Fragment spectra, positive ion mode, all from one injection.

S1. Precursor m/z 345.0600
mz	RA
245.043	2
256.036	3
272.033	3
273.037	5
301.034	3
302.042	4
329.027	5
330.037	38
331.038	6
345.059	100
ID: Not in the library, but it fragments like Azaleatin (COc1cc(O)cc2oc(-c3ccc(O)c(O)c3)c(O)c(=O)c12) offset by +27.9949 = +CO. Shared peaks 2, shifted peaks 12. So [M+H]+ of C17H12O8. The formula is firmer than the structure. Elutes at 4.3 min.
Peaks: 245.043 C13H9O5+; 273.037 C14H9O6+; 301.034 C15H9O7+; 329.027 C16H9O8+; 330.037 C16H10O8+•; 345.059 precursor

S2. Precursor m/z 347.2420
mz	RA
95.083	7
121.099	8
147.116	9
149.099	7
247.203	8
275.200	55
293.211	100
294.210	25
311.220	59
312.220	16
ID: Likely formula C18H34O6 ([M+H]+, ion C18H35O6+). Likely class: Fatty Acyls. Elutes at 4.0 min.
Peaks: 147.116 C11H15+; 247.203 C17H27O+; 275.200 C18H27O2+; 293.211 C18H29O3+; 311.220 C18H31O4+
Possible structures for C18H34O6 [M+H]+ (probability): Phloionic acid, O=C(O)CCCCCCCC(O)C(O)CCCCCCCC(=O)O 0.46; 13-(2,3-dihydroxycyclopentyl)-6,7-dihydroxytridecanoic acid, O=C(O)CCCCC(O)C(O)CCCCCCC1CCC(O)C1O 0.03; something else 0.51

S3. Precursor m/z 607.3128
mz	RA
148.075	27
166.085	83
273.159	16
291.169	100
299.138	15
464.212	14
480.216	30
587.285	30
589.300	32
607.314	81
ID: Likely formula C33H42N4O7 ([M+H]+, ion C33H43N4O7+). Likely class: Tetrapyrroles and derivatives. Elutes at 4.2 min.
Peaks: 148.075 C9H10NO+; 166.085 C9H12NO2+; 273.159 C16H21N2O2+; 291.169 C16H23N2O3+; 299.138 C17H19N2O3+; 480.216 C31H30NO4+; 589.300 C33H41N4O6+; 607.314 precursor

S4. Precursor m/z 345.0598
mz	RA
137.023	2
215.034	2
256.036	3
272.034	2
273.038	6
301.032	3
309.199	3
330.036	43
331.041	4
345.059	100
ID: Likely formula C17H12O8 ([M+H]+, ion C17H13O8+). Likely class: Flavonoids. Elutes at 4.2 min.
Peaks: 137.023 C7H5O3+; 215.034 C12H7O4+; 273.038 C14H9O6+; 301.032 C15H9O7+; 330.036 C16H10O8+•; 345.059 precursor
Possible structures for C17H12O8 [M+H]+ (probability): 5,3',4'-Trihydroxy-3-methoxy-6,7-methylenedioxyflavone, COc1c(-c2ccc(O)c(O)c2)oc2cc3c(c(O)c2c1=O)OCO3 0.48; Wharangin, COc1c(-c2ccc(O)c(O)c2)oc2c3c(cc(O)c2c1=O)OCO3 0.06; something else 0.46

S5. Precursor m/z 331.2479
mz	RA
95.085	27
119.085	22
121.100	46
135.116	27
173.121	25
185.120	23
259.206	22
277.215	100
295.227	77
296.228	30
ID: The ion is C18H35O5+. Likely class: Fatty Acyls. Elutes at 4.0 min.
Peaks: 95.085 C7H11+; 119.085 C9H11+; 121.100 C9H13+; 135.116 C10H15+; 259.206 C18H27O+; 277.215 C18H29O2+; 295.227 C18H31O3+

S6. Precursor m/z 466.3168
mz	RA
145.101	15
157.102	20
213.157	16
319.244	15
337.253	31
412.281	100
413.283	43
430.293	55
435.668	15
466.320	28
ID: glycocholic acid, CC(CCC(=O)NCC(=O)O)C1CCC2C3C(O)CC4CC(O)CCC4(C)C3CC(O)C12C or a close isomer (C26H43NO6, [M+H]+). Likely class: Steroids and steroid derivatives. Elutes at 4.3 min.
Peaks: 145.101 C11H13+; 319.244 C17H35O5+; 337.253 C24H33O+; 412.281 C26H38NO3+; 430.293 C26H40NO4+
Possible structures for C26H43NO6 [M+H]+ (probability): glycocholic acid, CC(CCC(=O)NCC(=O)O)C1CCC2C3C(O)CC4CC(O)CCC4(C)C3CC(O)C12C 0.46; CC(CCC(=O)NCC(=O)O)C1CCC2C3(O)CCC4CC(O)CCC4(C)C3CC(O)C12C 0.11; glycohyocholic acid, CC(CCC(=O)NCC(=O)O)C1CCC2C3C(O)C(O)C4CC(O)CCC4(C)C3CCC12C 0.09; CC(CCC(=O)O)C1CCC2C3C(O)CC4CC(O)CC(C(=O)CN)C4(C)C3CC(O)C12C 0.05; CC(CCC(=O)NCC(=O)O)C1CCC2C3CC(O)C4C(O)CCCC4(C)C3CC(O)C12C 0.04; something else 0.25

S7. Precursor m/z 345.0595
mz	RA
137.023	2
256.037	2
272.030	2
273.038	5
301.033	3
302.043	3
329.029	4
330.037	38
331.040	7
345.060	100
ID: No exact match. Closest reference: 3-O-methylquercetin, COc1c(-c2ccc(O)c(O)c2)oc2cc(O)cc(O)c2c1=O ([M+H]+ 317.0656), shifted by +27.9949 (+CO). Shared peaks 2, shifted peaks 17. So [M+H]+ of C17H12O8. The link is tentative. Elutes at 4.3 min.
Peaks: 137.023 C7H5O3+; 273.038 C14H9O6+; 301.033 C15H9O7+; 329.029 C16H9O8+; 330.037 C16H10O8+•; 345.060 precursor

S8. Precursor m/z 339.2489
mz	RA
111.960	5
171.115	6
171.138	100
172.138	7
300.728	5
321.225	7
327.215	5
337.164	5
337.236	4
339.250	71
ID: The ion is C18H36NaO4+. Another ion of the same compound would help confirm this. Elutes at 4.8 min.
Peaks: 171.138 C10H19O2+; 339.250 precursor

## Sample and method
Organism: Homo sapiens
MS platform: maXis impact HD
Study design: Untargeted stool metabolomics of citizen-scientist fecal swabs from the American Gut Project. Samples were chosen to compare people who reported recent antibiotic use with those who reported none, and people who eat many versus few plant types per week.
Material: stool (fecal swab)
Extract: 90% ethanol-water
Method: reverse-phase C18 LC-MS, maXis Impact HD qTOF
Data set: American Gut Phase 1 - Metabolomics
